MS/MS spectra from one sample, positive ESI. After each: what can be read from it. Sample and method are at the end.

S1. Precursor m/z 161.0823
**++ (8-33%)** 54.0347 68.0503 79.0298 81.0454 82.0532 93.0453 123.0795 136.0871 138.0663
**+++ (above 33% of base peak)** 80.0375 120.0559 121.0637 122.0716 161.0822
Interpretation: Ion formula C8H9N4+; adduct and structure open. Eluted at 466 s.
Peak formulas, by exact mass: 54.0347 C3H4N+; 68.0503 C4H6N+ (loss of C4H3N3); 79.0298 C4H3N2+ (loss of C4H6N2); 80.0375 C4H4N2+•; 81.0454 C4H5N2+ (loss of C4H4N2); 93.0453 C5H5N2+ (loss of C3H4N2); 120.0559 C6H6N3+ (loss of C2H3N); 121.0637 C6H7N3+•; 122.0716 C6H8N3+ (loss of C2HN); 161.0822 precursor

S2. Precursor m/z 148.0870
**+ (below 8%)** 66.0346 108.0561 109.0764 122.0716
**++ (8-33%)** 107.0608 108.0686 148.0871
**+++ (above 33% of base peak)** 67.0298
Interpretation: Ion formula C8H10N3+; adduct and structure open. Eluted at 466 s.
Peak formulas, by exact mass: 66.0346 C4H4N+ (loss of C4H6N2); 67.0298 C3H3N2+ (loss of C5H7N); 107.0608 C6H7N2+ (loss of C2H3N); 108.0686 C6H8N2+•; 148.0871 precursor
Structure candidates for C8H9N3 [M+H]+, most likely first: 5,7-dimethylimidazo[1,2-a]pyrimidine, Cc1cc(C)n2ccnc2n1, p=19%; not listed, p=81%

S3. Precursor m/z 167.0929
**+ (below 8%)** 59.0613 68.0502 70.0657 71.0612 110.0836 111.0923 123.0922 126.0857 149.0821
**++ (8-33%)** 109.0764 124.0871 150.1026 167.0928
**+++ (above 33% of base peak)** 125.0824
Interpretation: Ion C7H11N4O+, likely [M+H]+ of C7H10N4O; structure open. Class: Organonitrogen compounds. Eluted at 464 s.
Peak formulas, by exact mass: 59.0613 C2H7N2+; 70.0657 C4H8N+ (loss of C3H3N3O); 109.0764 C6H9N2+ (loss of CH2N2O); 124.0871 C6H10N3+ (loss of HNCO); 125.0824 C5H9N4+ (loss of C2H2O); 149.0821 C7H9N4+ (loss of H2O); 167.0928 precursor
Structure candidates for C7H10N4O [M+H]+, most likely first: CC(=O)Nc1nc(C)nc(C)n1 (in silico), p=6%; CC(=O)Nc1nnc(C)c(C)n1 (in silico), p=5%; N-[6-(methylamino)pyrimidin-4-yl]acetamide, CNc1cc(NC(C)=O)ncn1, p=4%; not listed, p=85%

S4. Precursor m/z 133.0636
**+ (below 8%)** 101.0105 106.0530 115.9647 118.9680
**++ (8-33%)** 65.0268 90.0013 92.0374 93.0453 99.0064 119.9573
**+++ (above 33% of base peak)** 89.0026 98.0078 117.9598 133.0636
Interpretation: No confident match or formula. Eluted at 468 s.

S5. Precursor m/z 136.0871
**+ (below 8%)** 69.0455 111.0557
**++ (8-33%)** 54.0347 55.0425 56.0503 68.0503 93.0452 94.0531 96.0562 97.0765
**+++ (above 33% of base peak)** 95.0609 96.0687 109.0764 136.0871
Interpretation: Ion formula C7H10N3+; adduct and structure open. Eluted at 468 s.
Peak formulas, by exact mass: 54.0347 C3H4N+ (loss of C4H6N2); 56.0503 C3H6N+ (loss of C4H4N2); 68.0503 C4H6N+ (loss of C3H4N2); 69.0455 C3H5N2+ (loss of C4H5N); 93.0452 C5H5N2+ (loss of C2H5N); 94.0531 C5H6N2+•; 95.0609 C5H7N2+ (loss of C2H3N); 96.0562 C4H6N3+ (loss of C3H4); 97.0765 C5H9N2+ (loss of C2HN); 109.0764 C6H9N2+ (loss of HCN); 136.0871 precursor

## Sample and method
Source given for the study: Homo sapiens
Instrument: Q Exactive
Study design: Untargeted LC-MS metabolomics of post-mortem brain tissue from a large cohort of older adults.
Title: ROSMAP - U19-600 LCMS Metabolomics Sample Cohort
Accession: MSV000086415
